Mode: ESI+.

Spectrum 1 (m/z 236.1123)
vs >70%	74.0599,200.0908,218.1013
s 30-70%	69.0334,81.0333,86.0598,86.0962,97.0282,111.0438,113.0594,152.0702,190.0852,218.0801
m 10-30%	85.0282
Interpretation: C9H18NO6+; most likely C9H17NO6 as [M+H]+. No structure assigned. Confidence 0.97. RT = 1.3 min.
Peak assignments: 69.0334 C4H5O+ loss of C5H13NO5; 74.0599 C3H8NO+ loss of C6H10O5; 81.0333 C5H5O+ loss of C4H13NO5; 85.0282 C4H5O2+ loss of C5H13NO4; 86.0598 C4H8NO+ loss of C5H10O5; 86.0962 C5H12N+ loss of C4H6O6; 97.0282 C5H5O2+ loss of C4H13NO4; 111.0438 C6H7O2+ loss of C3H11NO4; 113.0594 C6H9O2+ loss of C3H9NO4; 152.0702 C8H10NO2+ loss of CH8O4; 200.0908 C9H14NO4+ loss of 2 H2O; 218.1013 C9H16NO5+ loss of H2O
Chance of each structure for C9H17NO6 [M+H]+: CC(=O)N(C)C1C(O)OC(CO)C(O)C1O, p=9%; CCC(=O)NC1C(O)OC(CO)C(O)C1O, p=9%; CC(=O)N(C)C(C=O)C(O)C(O)C(O)CO, p=8%; N-[3,4,5-trihydroxy-6-(hydroxymethyl)oxan-2-yl]propanamide, CCC(=O)NC1OC(CO)C(O)C(O)C1O, p=6%; CCC(=O)NC(C=O)C(O)C(O)C(O)CO, p=5%; not listed, p=63%

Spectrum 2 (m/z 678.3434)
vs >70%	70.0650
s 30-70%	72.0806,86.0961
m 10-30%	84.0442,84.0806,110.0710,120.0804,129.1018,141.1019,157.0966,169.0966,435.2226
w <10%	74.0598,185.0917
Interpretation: C31H48N7O10+; most likely C31H47N7O10 as [M+H]+. No structure assigned. Likely class: Polypeptides. Confidence 0.92. RT = 2.3 min.
Peak assignments: 70.0650 C4H8N+; 72.0806 C4H10N+; 74.0598 C3H8NO+; 84.0442 C4H6NO+; 84.0806 C5H10N+; 86.0961 C5H12N+; 110.0710 C5H8N3+; 120.0804 C8H10N+; 129.1018 C6H13N2O+; 141.1019 C7H13N2O+; 157.0966 C7H13N2O2+; 169.0966 C8H13N2O2+; 185.0917 C8H13N2O3+; 435.2226 C21H31N4O6+
Chance of each structure for C31H47N7O10 [M+H]+: CC(NC(=O)C1CCCN1C(=O)C(CO)NC(=O)C(NC(=O)CN)C(C)C)C(=O)NC(C(=O)NC(Cc1ccccc1)C(=O)O)C(C)O (in silico), p=18%; not listed, p=82%

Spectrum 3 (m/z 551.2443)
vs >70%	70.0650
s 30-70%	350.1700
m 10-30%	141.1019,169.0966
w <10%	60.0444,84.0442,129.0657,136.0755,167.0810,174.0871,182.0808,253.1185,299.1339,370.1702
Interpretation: C24H35N6O9+; most likely C24H34N6O9 as [M+H]+. No structure assigned. Confidence 0.99. RT = 1.7 min.
Peak assignments: 60.0444 C2H6NO+; 70.0650 C4H8N+; 84.0442 C4H6NO+; 129.0657 C5H9N2O2+; 136.0755 C8H10NO+; 141.1019 C7H13N2O+; 169.0966 C8H13N2O2+; 182.0808 C9H12NO3+; 350.1700 C17H24N3O5+

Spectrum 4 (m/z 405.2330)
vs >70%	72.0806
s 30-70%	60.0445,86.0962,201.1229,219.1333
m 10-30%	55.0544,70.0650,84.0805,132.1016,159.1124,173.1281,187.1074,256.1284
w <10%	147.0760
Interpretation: C17H33N4O7+; most likely C17H32N4O7 as [M+H]+. No structure assigned. Confidence 0.98. RT = 2.0 min.
Peak assignments: 55.0544 C4H7+; 60.0445 C2H6NO+; 70.0650 C4H8N+; 72.0806 C4H10N+; 84.0805 C5H10N+; 86.0962 C5H12N+; 132.1016 C6H14NO2+; 147.0760 C5H11N2O3+; 159.1124 C7H15N2O2+; 173.1281 C8H17N2O2+; 187.1074 C8H15N2O3+; 201.1229 C9H17N2O3+; 219.1333 C9H19N2O4+ loss of C8H14N2O3; 256.1284 C11H18N3O4+ loss of C6H15NO3
Chance of each structure for C17H32N4O7 [M+H]+: CC(C)CC(NC(=O)C(CO)NC(=O)C(CO)NC(=O)C(N)C(C)C)C(=O)O (in silico), p=11%; CCC(C)C(NC(=O)C(CO)NC(=O)C(CO)NC(=O)C(N)C(C)C)C(=O)O (in silico), p=7%; not listed, p=82%

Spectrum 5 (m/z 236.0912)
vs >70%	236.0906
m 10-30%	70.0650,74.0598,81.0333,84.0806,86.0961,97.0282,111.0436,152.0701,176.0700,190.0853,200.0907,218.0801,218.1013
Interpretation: The ion is C12H14NO4+. Confidence 0.99. RT = 1.9 min.
Peak assignments: 70.0650 C4H8N+ loss of C8H6O4; 74.0598 C3H8NO+ loss of C9H6O3; 81.0333 C5H5O+ loss of C7H9NO3; 84.0806 C5H10N+ loss of C7H4O4; 97.0282 C5H5O2+ loss of C7H9NO2; 111.0436 C6H7O2+ loss of C6H7NO2; 152.0701 C8H10NO2+ loss of C4H4O2; 176.0700 C10H10NO2+ loss of C2H4O2; 190.0853 C11H12NO2+ loss of CH2O2; 218.0801 C12H12NO3+ loss of H2O; 236.0906 C12H14NO4+ (precursor)

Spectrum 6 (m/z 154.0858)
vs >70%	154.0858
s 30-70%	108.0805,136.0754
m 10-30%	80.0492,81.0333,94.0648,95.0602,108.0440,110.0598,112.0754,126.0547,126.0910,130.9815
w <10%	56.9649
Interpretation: The ion is C8H12NO2+. Confidence 0.99. RT = 1.5 min.
Peak assignments: 80.0492 C5H6N+ loss of C3H6O2; 81.0333 C5H5O+ loss of C3H7NO; 94.0648 C6H8N+ loss of C2H4O2; 108.0440 C6H6NO+ loss of C2H6O; 108.0805 C7H10N+ loss of CH2O2; 110.0598 C6H8NO+ loss of C2H4O; 112.0754 C6H10NO+ loss of C2H2O; 126.0547 C6H8NO2+ loss of C2H4; 126.0910 C7H12NO+ loss of CO; 136.0754 C8H10NO+ loss of H2O; 154.0858 C8H12NO2+ (precursor)
Chance of each structure for C8H13NO3 [M+H-H2O]+: 4-oxo-4-pyrrolidin-2-ylbutanoic acid, O=C(O)CCC(=O)C1CCCN1, p=10%; not listed, p=90%

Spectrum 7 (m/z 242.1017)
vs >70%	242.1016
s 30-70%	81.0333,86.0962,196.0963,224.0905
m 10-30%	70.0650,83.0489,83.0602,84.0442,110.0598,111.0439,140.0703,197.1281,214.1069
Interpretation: The ion is C11H16NO5+. Confidence 0.99. RT = 1.7 min.
Peak assignments: 70.0650 C4H8N+ loss of C7H8O5; 81.0333 C5H5O+ loss of C6H11NO4; 83.0489 C5H7O+ loss of C6H9NO4; 84.0442 C4H6NO+ loss of C7H10O4; 86.0962 C5H12N+ loss of C6H4O5; 110.0598 C6H8NO+ loss of C5H8O4; 111.0439 C6H7O2+ loss of C5H9NO3; 140.0703 C7H10NO2+ loss of C4H6O3; 196.0963 C10H14NO3+ loss of CH2O2; 214.1069 C10H16NO4+ loss of CO; 224.0905 C11H14NO4+ loss of H2O; 242.1016 C11H16NO5+ (precursor)

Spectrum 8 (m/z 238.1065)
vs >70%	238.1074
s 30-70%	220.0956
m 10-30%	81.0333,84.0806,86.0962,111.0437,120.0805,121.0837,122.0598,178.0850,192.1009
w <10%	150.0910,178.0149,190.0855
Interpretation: The ion is C12H16NO4+. Confidence 0.98. RT = 1.8 min.
Peak assignments: 81.0333 C5H5O+ loss of C7H11NO3; 84.0806 C5H10N+ loss of C7H6O4; 86.0962 C5H12N+ loss of C7H4O4; 111.0437 C6H7O2+ loss of C6H9NO2; 120.0805 C8H10N+ loss of C4H6O4; 122.0598 C7H8NO+ loss of C5H8O3; 150.0910 C9H12NO+ loss of C3H4O3; 178.0850 C10H12NO2+ loss of C2H4O2; 190.0855 C11H12NO2+ loss of CH4O2; 192.1009 C11H14NO2+ loss of CH2O2; 220.0956 C12H14NO3+ loss of H2O; 238.1074 C12H16NO4+ (precursor)

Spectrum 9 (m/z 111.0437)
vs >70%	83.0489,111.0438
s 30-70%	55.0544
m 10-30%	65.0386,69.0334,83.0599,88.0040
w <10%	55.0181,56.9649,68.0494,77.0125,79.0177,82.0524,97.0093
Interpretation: The ion is C6H7O2+. Confidence 1.00. RT = 1.6 min.
Peak assignments: 55.0181 C3H3O+ loss of C3H4O; 55.0544 C4H7+ loss of C2O2; 65.0386 C5H5+ loss of CH2O2; 69.0334 C4H5O+ loss of C2H2O; 79.0177 C5H3O+ loss of CH4O; 83.0489 C5H7O+ loss of CO; 111.0438 C6H7O2+ (precursor)

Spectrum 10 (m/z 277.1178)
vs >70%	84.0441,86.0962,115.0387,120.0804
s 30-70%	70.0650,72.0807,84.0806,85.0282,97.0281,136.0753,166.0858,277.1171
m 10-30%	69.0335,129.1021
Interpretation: Tentative composition C14H17N2O4+. Likely class: Carboxylic acids and derivatives. Confidence 0.53. RT = 1.3 min.
Peak assignments: 69.0335 C4H5O+; 70.0650 C4H8N+; 72.0807 C4H10N+; 84.0441 C4H6NO+ loss of C10H11NO3; 84.0806 C5H10N+ loss of C9H7NO4; 85.0282 C4H5O2+ loss of C10H12N2O2; 86.0962 C5H12N+ loss of C9H5NO4; 97.0281 C5H5O2+ loss of C9H12N2O2; 115.0387 C5H7O3+ loss of C9H10N2O; 120.0804 C8H10N+ loss of C6H7NO4; 129.1021 C6H13N2O+ loss of C8H4O3; 136.0753 C8H10NO+ loss of C6H7NO3; 166.0858 C9H12NO2+ loss of C5H5NO2; 277.1171 C14H17N2O4+ (precursor)

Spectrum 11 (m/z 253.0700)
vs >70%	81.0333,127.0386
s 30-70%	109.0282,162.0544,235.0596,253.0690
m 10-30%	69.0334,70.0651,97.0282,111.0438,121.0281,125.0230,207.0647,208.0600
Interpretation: Formula C12H12O6 ([M+H]+), rings plus double bonds: 7. No structure assigned. RT = 1.9 min.
Peak assignments: 69.0334 C4H5O+ loss of C8H8O5; 81.0333 C5H5O+ loss of C7H8O5; 97.0282 C5H5O2+ loss of C7H8O4; 109.0282 C6H5O2+ loss of C6H8O4; 111.0438 C6H7O2+ loss of C6H6O4; 121.0281 C7H5O2+ loss of C5H8O4; 125.0230 C6H5O3+ loss of C6H8O3; 127.0386 C6H7O3+ loss of C6H6O3; 207.0647 C11H11O4+ loss of CH2O2; 235.0596 C12H11O5+ loss of H2O; 253.0690 C12H13O6+ (precursor)

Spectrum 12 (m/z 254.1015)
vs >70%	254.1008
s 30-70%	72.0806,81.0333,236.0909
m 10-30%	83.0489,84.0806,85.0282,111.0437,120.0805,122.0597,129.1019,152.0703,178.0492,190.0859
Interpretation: The ion is C12H16NO5+. Confidence 0.99. RT = 1.5 min.
Peak assignments: 72.0806 C4H10N+ loss of C8H6O5; 81.0333 C5H5O+ loss of C7H11NO4; 83.0489 C5H7O+ loss of C7H9NO4; 84.0806 C5H10N+ loss of C7H6O5; 85.0282 C4H5O2+ loss of C8H11NO3; 111.0437 C6H7O2+ loss of C6H9NO3; 120.0805 C8H10N+ loss of C4H6O5; 122.0597 C7H8NO+ loss of C5H8O4; 152.0703 C8H10NO2+ loss of C4H6O3; 178.0492 C9H8NO3+ loss of C3H8O2; 190.0859 C11H12NO2+ loss of CH2O2 + H2O; 236.0909 C12H14NO4+ loss of H2O; 254.1008 C12H16NO5+ (precursor)

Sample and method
Source: Mus musculus
MS platform: Q Exactive
Sample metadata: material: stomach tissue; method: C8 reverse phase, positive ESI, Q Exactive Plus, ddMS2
Title: Mice GIMap Stomach Positive
